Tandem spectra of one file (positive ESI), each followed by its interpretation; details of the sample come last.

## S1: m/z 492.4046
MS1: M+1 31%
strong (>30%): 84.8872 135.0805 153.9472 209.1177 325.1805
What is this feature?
Assigned ions: 209.1177 C12H17O3+, 135.0805 C9H11O+. The ion is C30H54NO4+. RT = 1008 s CE 23.

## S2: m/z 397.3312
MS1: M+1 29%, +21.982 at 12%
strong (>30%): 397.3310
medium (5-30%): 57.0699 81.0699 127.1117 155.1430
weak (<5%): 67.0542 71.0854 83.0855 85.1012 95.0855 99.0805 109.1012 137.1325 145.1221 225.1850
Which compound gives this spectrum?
Peaks explained: 155.1430 C10H19O+, 127.1117 C8H15O+, 81.0699 C6H9+, 57.0699 C4H9+. The ion is C24H45O4+. Likely class: Fatty Acyls. May be an in-source fragment. RT = 1012 s CE 23.

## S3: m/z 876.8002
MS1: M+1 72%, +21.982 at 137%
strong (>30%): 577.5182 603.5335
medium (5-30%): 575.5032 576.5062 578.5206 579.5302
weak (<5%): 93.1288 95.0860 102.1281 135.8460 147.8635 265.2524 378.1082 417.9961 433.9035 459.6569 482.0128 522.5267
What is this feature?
Assigned ions: 603.5335 C39H71O4+, 577.5182 C37H69O4+, 575.5032 C37H67O4+. [M+NH4]+ of TG 52:2, C55H102O6 (rule-based lipid annotation). RT = 1010 s CE 23.

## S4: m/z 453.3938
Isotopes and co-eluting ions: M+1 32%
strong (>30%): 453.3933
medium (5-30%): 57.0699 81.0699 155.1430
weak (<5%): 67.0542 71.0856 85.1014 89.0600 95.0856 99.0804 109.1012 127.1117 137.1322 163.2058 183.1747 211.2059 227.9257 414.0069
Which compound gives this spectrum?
Peaks explained: 155.1430 C10H19O+, 95.0856 C7H11+, 81.0699 C6H9+, 57.0699 C4H9+. The ion is C28H53O4+. May be an in-source fragment. RT = 989 s CE 23.

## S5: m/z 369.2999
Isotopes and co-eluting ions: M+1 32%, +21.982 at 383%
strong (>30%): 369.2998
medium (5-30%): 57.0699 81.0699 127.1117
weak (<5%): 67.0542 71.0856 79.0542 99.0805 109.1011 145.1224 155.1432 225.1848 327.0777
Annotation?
The ion is C22H41O4+. May be an in-source fragment. RT = 1009 s CE 23.

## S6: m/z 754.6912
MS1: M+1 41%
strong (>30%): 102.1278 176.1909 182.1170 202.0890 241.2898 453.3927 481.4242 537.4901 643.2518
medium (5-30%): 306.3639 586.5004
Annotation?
Peaks explained: 481.4242 C30H57O4+, 453.3927 C28H53O4+, 182.1170 C10H16NO2+. The ion is C46H92NO6+. Likely class: Glycerolipids. RT = 982 s CE 23.

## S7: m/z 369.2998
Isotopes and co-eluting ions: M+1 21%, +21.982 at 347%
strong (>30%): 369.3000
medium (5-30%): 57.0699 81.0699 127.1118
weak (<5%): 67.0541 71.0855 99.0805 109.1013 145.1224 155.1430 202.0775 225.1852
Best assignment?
The ion is C22H41O4+. Likely class: Fatty Acyls. May be an in-source fragment. RT = 988 s CE 23.

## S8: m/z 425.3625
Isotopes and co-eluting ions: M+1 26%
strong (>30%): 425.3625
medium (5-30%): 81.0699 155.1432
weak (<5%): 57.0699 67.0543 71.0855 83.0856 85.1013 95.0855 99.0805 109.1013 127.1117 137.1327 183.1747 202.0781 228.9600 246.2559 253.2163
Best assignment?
Fragment formulas: 183.1747 C12H23O+, 155.1432 C10H19O+, 127.1117 C8H15O+, 95.0855 C7H11+, 81.0699 C6H9+, 57.0699 C4H9+. The ion is C26H49O4+. May be an in-source fragment. RT = 1003 s CE 23.

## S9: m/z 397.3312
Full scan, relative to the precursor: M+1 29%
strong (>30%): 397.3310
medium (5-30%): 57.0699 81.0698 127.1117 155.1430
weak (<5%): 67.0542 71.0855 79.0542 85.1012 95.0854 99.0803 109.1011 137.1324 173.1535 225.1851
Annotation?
Fragment formulas: 155.1430 C10H19O+, 127.1117 C8H15O+, 81.0698 C6H9+. The ion is C24H45O4+. Likely class: Fatty Acyls. May be an in-source fragment. RT = 990 s CE 23.

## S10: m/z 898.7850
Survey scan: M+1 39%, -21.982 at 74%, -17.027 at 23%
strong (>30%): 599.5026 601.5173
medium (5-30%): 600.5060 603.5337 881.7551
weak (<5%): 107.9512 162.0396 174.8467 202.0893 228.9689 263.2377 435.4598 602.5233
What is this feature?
Fragments: 601.5173 C39H69O4+, 599.5026 C39H67O4+. [M+NH4]+ of TG 54:5, C57H100O6 (rule-based lipid annotation). Sum composition; the individual chains are not resolved. RT = 995 s CE 23.

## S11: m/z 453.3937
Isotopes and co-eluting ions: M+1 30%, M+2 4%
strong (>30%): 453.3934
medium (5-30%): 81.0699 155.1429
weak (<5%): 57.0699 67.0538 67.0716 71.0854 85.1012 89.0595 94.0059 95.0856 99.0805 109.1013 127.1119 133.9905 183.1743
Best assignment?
Assigned ions: 155.1429 C10H19O+, 81.0699 C6H9+. The ion is C28H53O4+. May be an in-source fragment. RT = 1000 s CE 23.

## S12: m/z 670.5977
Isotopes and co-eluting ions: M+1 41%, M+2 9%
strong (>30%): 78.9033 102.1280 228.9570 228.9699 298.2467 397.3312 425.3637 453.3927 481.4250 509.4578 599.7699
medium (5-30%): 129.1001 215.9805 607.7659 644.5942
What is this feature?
Peaks explained: 509.4578 C32H61O4+, 481.4250 C30H57O4+, 425.3637 C26H49O4+. The ion is C40H80NO6+. Likely class: Glycerolipids. RT = 999 s CE 23.

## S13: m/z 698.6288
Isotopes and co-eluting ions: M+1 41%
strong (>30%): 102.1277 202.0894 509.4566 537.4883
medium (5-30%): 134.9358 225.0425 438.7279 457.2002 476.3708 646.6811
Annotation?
Fragments: 537.4883 C34H65O4+, 509.4566 C32H61O4+. The ion is C42H84NO6+. Likely class: Glycerolipids. RT = 992 s CE 23.

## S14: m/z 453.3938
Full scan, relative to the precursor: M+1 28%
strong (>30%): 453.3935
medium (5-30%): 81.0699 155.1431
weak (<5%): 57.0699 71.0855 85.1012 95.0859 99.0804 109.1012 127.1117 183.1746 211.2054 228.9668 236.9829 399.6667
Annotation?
Fragments: 183.1746 C12H23O+, 155.1431 C10H19O+, 81.0699 C6H9+, 57.0699 C4H9+. The ion is C28H53O4+. May be an in-source fragment. RT = 1012 s CE 23.

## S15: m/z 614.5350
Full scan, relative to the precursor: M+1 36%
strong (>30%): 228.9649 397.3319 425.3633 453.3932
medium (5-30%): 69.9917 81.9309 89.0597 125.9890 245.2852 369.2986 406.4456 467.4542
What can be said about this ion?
The ion is C36H72NO6+. Likely class: Glycerolipids. RT = 996 s CE 23.

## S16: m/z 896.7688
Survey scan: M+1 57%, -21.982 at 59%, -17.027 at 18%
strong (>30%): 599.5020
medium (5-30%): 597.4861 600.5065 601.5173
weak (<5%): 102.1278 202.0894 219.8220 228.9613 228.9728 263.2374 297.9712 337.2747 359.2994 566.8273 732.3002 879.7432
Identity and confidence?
Fragment formulas: 879.7432 C57H99O6+, 601.5173 C39H69O4+, 599.5020 C39H67O4+, 597.4861 C39H65O4+. Level 3: TG 54:6 | C57H98O6 | [M+NH4]+. RT = 993 s CE 23.

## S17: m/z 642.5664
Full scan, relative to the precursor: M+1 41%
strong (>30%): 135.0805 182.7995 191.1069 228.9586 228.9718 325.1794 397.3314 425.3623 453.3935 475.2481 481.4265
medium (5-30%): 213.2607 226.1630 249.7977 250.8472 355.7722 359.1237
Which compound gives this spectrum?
Peaks explained: 481.4265 C30H57O4+, 453.3935 C28H53O4+, 425.3623 C26H49O4+, 397.3314 C24H45O4+, 191.1069 C12H15O2+, 135.0805 C9H11O+. Tentative composition C38H76NO6+. RT = 998 s CE 23.

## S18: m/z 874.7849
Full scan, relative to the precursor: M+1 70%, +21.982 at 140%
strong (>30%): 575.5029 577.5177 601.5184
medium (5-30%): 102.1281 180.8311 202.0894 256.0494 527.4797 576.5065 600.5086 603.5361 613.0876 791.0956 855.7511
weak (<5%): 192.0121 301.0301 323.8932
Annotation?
Assigned ions: 601.5184 C39H69O4+, 577.5177 C37H69O4+, 575.5029 C37H67O4+. triacylglycerol; TG 52:3; C55H100O6; [M+NH4]+. RT = 996 s CE 23.

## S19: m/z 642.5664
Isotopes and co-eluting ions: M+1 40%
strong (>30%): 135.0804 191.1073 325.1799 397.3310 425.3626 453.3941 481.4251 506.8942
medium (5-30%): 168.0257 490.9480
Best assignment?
Main product ions: 481.4251 C30H57O4+, 453.3941 C28H53O4+, 191.1073 C12H15O2+, 135.0804 C9H11O+. Tentative composition C38H76NO6+. RT = 1008 s CE 23.

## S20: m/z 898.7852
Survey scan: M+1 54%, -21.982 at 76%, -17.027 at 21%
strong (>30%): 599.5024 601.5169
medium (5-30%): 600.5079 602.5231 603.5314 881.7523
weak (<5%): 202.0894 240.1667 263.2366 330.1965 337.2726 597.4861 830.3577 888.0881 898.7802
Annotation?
triacylglycerol; TG 54:5; C57H100O6; [M+NH4]+. RT = 1016 s CE 23.

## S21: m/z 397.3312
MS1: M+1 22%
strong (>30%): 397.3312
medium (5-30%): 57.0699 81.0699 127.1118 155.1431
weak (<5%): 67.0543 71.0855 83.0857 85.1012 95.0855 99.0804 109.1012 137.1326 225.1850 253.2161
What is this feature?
Main product ions: 155.1431 C10H19O+, 127.1118 C8H15O+, 81.0699 C6H9+. The ion is C24H45O4+. Likely class: Fatty Acyls. May be an in-source fragment. RT = 1001 s CE 23.

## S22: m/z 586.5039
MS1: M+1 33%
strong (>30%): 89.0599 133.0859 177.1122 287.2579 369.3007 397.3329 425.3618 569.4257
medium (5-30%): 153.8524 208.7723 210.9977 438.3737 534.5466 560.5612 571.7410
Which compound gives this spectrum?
Fragments: 425.3618 C26H49O4+, 287.2579 C17H35O3+. Tentative composition C34H68NO6+. RT = 995 s CE 23.

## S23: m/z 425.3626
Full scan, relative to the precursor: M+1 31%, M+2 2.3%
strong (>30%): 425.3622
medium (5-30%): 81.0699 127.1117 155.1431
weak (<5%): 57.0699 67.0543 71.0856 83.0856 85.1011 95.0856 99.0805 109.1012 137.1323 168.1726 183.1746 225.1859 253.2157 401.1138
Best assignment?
Main product ions: 155.1431 C10H19O+, 81.0699 C6H9+. The ion is C26H49O4+. May be an in-source fragment. RT = 992 s CE 23.

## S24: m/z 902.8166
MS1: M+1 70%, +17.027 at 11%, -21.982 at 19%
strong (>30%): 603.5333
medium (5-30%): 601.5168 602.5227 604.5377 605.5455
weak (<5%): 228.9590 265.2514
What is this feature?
triacylglycerol; TG 54:3; C57H104O6; [M+NH4]+. RT = 1004 s CE 23.

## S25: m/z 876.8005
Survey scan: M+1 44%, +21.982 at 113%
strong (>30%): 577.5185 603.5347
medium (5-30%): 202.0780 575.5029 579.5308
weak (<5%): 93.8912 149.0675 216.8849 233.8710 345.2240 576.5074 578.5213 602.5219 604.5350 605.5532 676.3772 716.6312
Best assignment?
Assigned ions: 603.5347 C39H71O4+, 577.5185 C37H69O4+, 575.5029 C37H67O4+. Level 3: TG 52:2 | C55H102O6 | [M+NH4]+. Only the total of carbons and double bonds is known. RT = 987 s CE 23.

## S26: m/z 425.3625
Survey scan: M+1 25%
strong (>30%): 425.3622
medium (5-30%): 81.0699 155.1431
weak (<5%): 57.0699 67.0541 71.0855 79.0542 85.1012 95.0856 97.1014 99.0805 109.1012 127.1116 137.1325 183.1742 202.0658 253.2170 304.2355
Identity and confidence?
Fragments: 155.1431 C10H19O+, 127.1116 C8H15O+, 81.0699 C6H9+, 57.0699 C4H9+. The ion is C26H49O4+. May be an in-source fragment. RT = 1013 s CE 23.

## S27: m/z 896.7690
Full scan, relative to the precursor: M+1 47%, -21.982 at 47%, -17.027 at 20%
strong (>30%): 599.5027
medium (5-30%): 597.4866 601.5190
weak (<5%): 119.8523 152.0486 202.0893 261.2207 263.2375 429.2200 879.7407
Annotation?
Main product ions: 601.5190 C39H69O4+, 599.5027 C39H67O4+. Lipid: TG 54:6 (C57H98O6, [M+NH4]+). RT = 1005 s CE 23.

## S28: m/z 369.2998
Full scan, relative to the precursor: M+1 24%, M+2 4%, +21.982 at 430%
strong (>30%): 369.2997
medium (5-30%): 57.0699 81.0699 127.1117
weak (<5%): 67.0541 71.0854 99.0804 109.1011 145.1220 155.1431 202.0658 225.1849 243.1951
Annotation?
Main product ions: 127.1117 C8H15O+, 81.0699 C6H9+, 57.0699 C4H9+. The ion is C22H41O4+. May be an in-source fragment. RT = 999 s CE 23.

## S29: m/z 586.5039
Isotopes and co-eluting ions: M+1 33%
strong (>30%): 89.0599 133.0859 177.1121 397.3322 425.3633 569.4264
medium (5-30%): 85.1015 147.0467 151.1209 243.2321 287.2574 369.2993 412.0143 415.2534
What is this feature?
Fragments: 425.3633 C26H49O4+, 397.3322 C24H45O4+, 369.2993 C22H41O4+, 287.2574 C17H35O3+. Tentative composition C34H68NO6+. RT = 1006 s CE 23.

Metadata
Organism or sample type: Homo sapiens
Instrument: Thermo Orbitrap Exploris 240
Run details: time: 72 hours post infection; treatment: HCMV infection (TB40/E-GFP); strain: HFF-hTERT fibroblasts; material: cultured fibroblast cells; sample source: Primary human fibroblast cells (HFF)
Dataset: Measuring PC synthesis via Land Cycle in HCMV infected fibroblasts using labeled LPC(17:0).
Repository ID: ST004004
